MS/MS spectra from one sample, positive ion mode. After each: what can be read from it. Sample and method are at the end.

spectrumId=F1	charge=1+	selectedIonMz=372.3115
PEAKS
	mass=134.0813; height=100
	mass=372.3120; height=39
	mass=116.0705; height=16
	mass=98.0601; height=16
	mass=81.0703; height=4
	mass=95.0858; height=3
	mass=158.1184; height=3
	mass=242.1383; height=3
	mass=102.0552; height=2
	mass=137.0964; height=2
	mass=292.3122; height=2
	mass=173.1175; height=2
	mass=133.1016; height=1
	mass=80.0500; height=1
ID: Ion formula C21H42NO4+; adduct and structure open. Observed at 319 s.
Assigned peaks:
372.3120 = C21H42NO4+ precursor
134.0813 = C5H12NO3+
116.0705 = C5H10NO2+
98.0601 = C5H8NO+

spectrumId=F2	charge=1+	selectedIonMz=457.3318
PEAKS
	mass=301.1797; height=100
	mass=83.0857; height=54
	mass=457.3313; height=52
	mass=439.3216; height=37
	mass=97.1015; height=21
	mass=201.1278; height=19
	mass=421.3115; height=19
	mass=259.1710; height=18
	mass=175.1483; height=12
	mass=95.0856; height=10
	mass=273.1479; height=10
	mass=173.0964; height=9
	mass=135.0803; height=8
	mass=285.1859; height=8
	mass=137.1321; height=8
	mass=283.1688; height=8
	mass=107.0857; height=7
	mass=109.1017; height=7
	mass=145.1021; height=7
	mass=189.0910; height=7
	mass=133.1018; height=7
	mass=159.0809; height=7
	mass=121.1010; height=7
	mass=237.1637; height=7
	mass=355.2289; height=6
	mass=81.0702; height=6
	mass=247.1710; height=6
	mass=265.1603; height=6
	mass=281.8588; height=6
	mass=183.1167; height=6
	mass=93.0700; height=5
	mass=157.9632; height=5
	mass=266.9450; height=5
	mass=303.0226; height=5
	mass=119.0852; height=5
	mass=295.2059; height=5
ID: Ion formula C29H45O4+; adduct and structure open. Observed at 322 s.
Assigned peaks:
457.3313 = C29H45O4+ precursor
439.3216 = C29H43O3+ (H2O lost)
421.3115 = C29H41O2+ (2 H2O lost)
301.1797 = C19H25O3+
295.2059 = C21H27O+
285.1859 = C19H25O2+
283.1688 = C19H23O2+
273.1479 = C17H21O3+
237.1637 = C18H21+
201.1278 = C14H17O+
189.0910 = C12H13O2+
183.1167 = C14H15+
175.1483 = C13H19+
173.0964 = C12H13O+
159.0809 = C11H11O+
145.1021 = C11H13+
137.1321 = C10H17+
135.0803 = C9H11O+
133.1018 = C10H13+
121.1010 = C9H13+
119.0852 = C9H11+
109.1017 = C8H13+
107.0857 = C8H11+
97.1015 = C7H13+
95.0856 = C7H11+
93.0700 = C7H9+
83.0857 = C6H11+
81.0702 = C6H9+

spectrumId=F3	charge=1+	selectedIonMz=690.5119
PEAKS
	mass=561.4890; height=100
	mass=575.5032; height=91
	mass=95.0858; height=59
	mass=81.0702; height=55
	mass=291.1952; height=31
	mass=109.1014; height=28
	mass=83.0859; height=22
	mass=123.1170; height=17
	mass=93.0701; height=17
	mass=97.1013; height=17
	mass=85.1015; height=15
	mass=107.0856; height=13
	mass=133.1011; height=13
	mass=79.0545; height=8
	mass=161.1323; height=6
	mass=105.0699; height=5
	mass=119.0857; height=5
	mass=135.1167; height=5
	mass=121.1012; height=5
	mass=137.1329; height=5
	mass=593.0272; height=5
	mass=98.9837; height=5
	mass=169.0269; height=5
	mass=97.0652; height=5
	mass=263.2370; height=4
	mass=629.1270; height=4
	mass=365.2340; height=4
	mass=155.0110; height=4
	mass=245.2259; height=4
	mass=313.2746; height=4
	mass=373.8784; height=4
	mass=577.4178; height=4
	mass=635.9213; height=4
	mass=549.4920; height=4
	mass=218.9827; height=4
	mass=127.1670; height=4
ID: Ion formula C37H73NO8P+; adduct and structure open. Likely class: Glycerophospholipids. Observed at 333 s.
Assigned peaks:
561.4890 = C36H65O4+
365.2340 = C21H33O5+
313.2746 = C19H37O3+
291.1952 = C18H27O3+
263.2370 = C18H31O+
245.2259 = C18H29+
169.0269 = C4H10O5P+
161.1323 = C12H17+
155.0110 = C3H8O5P+
137.1329 = C10H17+
135.1167 = C10H15+
133.1011 = C10H13+
123.1170 = C9H15+
121.1012 = C9H13+
119.0857 = C9H11+
109.1014 = C8H13+
107.0856 = C8H11+
105.0699 = C8H9+
98.9837 = H4O4P+
97.1013 = C7H13+
97.0652 = C6H9O+
95.0858 = C7H11+
93.0701 = C7H9+
85.1015 = C6H13+
83.0859 = C6H11+
81.0702 = C6H9+
79.0545 = C6H7+

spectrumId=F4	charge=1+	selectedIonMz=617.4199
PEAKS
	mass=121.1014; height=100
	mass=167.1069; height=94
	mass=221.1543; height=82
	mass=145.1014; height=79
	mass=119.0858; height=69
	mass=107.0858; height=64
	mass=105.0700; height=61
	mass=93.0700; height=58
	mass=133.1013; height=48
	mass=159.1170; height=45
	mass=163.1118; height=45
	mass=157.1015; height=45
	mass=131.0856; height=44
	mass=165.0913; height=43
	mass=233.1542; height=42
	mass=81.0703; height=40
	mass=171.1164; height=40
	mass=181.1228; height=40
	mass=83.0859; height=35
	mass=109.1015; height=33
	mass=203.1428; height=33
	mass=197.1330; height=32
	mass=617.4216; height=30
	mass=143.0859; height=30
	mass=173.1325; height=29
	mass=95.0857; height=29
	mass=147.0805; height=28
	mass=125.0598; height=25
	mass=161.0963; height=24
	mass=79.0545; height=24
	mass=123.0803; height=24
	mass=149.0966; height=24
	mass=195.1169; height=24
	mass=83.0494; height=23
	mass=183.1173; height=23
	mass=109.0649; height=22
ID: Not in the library, but it fragments like Antheraxanthin (CC(C=CC=C(C)C=CC1=C(C)CC(O)CC1(C)C)=CC=CC=C(C)C=CC=C(C)C=CC12OC1(C)CC(O)CC2(C)C) offset by +31.9898 = +O2. Likely C40H56O5, observed as [M+H]+. Treat the relationship as a lead only. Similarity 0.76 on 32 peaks. Observed at 335 s.
Assigned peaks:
617.4216 = C40H57O5+ precursor
233.1542 = C15H21O2+
221.1543 = C14H21O2+
203.1428 = C14H19O+
197.1330 = C15H17+
195.1169 = C15H15+
183.1173 = C14H15+
173.1325 = C13H17+
171.1164 = C13H15+
167.1069 = C10H15O2+
165.0913 = C10H13O2+
163.1118 = C11H15O+
159.1170 = C12H15+
157.1015 = C12H13+
145.1014 = C11H13+
143.0859 = C11H11+
133.1013 = C10H13+
131.0856 = C10H11+
125.0598 = C7H9O2+
123.0803 = C8H11O+
121.1014 = C9H13+
119.0858 = C9H11+
109.1015 = C8H13+
107.0858 = C8H11+
105.0700 = C8H9+
95.0857 = C7H11+
93.0700 = C7H9+

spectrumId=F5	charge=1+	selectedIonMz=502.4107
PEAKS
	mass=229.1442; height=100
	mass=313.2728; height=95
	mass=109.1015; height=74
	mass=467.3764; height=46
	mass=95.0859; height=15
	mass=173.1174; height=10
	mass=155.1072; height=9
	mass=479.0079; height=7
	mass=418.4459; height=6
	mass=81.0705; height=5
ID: Tentative composition C28H56NO6+. Observed at 355 s.
Assigned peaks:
313.2728 = C19H37O3+
229.1442 = C12H21O4+
173.1174 = C9H17O3+
155.1072 = C9H15O2+
109.1015 = C8H13+
95.0859 = C7H11+
81.0705 = C6H9+

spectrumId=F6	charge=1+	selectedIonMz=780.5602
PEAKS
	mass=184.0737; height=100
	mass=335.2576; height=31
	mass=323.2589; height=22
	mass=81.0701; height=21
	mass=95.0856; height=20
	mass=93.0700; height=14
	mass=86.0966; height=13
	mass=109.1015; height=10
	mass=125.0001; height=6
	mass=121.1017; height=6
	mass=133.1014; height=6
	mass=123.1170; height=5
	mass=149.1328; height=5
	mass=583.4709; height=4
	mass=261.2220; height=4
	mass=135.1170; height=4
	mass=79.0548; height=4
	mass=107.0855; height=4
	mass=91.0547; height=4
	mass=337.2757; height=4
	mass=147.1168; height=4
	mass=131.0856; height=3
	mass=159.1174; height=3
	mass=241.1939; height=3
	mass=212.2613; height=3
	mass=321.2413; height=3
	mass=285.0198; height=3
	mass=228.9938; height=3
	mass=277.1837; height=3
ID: Precursor ion composition C44H78NO10+; no structure assigned. Observed at 372 s.
Assigned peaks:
583.4709 = C38H63O4+
335.2576 = C21H35O3+
323.2589 = C20H35O3+
261.2220 = C18H29O+
184.0737 = C9H12O4+•
149.1328 = C11H17+
135.1170 = C10H15+
133.1014 = C10H13+
123.1170 = C9H15+
121.1017 = C9H13+
109.1015 = C8H13+
95.0856 = C7H11+
93.0700 = C7H9+
86.0966 = C5H12N+
81.0701 = C6H9+
79.0548 = C6H7+

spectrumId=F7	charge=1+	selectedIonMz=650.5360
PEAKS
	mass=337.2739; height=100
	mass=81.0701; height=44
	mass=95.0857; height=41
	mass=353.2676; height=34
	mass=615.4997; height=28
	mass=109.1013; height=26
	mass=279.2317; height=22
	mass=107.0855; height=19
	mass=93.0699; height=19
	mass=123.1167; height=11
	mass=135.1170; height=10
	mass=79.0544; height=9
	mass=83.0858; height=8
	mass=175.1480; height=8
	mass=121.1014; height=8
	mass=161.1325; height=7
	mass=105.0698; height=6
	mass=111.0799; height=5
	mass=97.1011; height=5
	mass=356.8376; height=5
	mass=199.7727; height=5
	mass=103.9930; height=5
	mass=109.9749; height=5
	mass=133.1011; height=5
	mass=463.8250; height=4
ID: Likely formula C39H68O6 ([M+NH4]+, ion C39H72NO6+). Likely class: Glycerolipids. Observed at 395 s.
Assigned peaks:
615.4997 = C39H67O5+ (H2O + NH3 lost)
353.2676 = C21H37O4+
337.2739 = C21H37O3+
279.2317 = C18H31O2+
175.1480 = C13H19+
161.1325 = C12H17+
135.1170 = C10H15+
133.1011 = C10H13+
123.1167 = C9H15+
121.1014 = C9H13+
111.0799 = C7H11O+
109.1013 = C8H13+
107.0855 = C8H11+
105.0698 = C8H9+
97.1011 = C7H13+
95.0857 = C7H11+
93.0699 = C7H9+
83.0858 = C6H11+
81.0701 = C6H9+
79.0544 = C6H7+

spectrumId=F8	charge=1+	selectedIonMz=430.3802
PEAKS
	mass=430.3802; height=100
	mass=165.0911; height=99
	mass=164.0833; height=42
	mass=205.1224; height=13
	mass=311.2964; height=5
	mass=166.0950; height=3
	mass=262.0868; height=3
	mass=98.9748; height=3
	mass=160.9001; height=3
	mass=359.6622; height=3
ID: No annotation. Observed at 422 s.

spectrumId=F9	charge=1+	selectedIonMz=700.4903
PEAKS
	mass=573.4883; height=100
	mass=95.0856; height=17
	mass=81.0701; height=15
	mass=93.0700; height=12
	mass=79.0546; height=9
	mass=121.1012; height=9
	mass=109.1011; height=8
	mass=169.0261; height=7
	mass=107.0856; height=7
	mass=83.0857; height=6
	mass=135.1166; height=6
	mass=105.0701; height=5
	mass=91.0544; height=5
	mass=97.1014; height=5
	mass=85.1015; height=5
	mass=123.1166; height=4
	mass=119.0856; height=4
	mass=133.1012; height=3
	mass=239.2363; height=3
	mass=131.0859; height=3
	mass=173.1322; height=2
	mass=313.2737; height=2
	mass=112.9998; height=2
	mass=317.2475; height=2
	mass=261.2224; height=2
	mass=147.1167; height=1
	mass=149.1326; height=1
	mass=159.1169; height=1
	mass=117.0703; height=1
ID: Ion formula C38H71NO8P+; adduct and structure open. Likely class: Glycerophospholipids. Observed at 445 s.
Assigned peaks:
573.4883 = C37H65O4+
169.0261 = C4H10O5P+
135.1166 = C10H15+
123.1166 = C9H15+
121.1012 = C9H13+
109.1011 = C8H13+
107.0856 = C8H11+
105.0701 = C8H9+
97.1014 = C7H13+
95.0856 = C7H11+
93.0700 = C7H9+
91.0544 = C7H7+
85.1015 = C6H13+
83.0857 = C6H11+
81.0701 = C6H9+
79.0546 = C6H7+

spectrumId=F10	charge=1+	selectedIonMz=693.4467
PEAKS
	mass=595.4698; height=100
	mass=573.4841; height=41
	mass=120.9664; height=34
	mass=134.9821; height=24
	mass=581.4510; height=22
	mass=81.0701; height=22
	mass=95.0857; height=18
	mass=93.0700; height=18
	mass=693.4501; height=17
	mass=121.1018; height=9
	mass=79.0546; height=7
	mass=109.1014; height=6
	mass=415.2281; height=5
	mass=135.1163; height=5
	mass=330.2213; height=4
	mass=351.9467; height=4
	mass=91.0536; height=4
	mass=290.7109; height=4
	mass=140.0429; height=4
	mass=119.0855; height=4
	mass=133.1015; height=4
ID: Likely formula C37H67O8P ([M+Na]+, ion C37H67NaO8P+). Likely class: Glycerophospholipids. Observed at 462 s.
Assigned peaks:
693.4501 = C37H67NaO8P+ precursor
595.4698 = C37H64NaO4+ (H3PO4 lost)
573.4841 = C35H66NaO4+
135.1163 = C10H15+
134.9821 = CH5NaO4P+
121.1018 = C9H13+
109.1014 = C8H13+
95.0857 = C7H11+
93.0700 = C7H9+
91.0536 = C7H7+
81.0701 = C6H9+
79.0546 = C6H7+

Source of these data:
Organism or sample type: Cucumis melo
Acquired on: Q Exactive
Study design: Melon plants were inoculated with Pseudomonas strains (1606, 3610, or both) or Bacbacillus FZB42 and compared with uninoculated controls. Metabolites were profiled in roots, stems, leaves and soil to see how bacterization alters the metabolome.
Material: stem 5
Treatment: Pseudomonas 1606 and 3610 together
Dataset: bacterized plants
Keywords: Bacterized plants
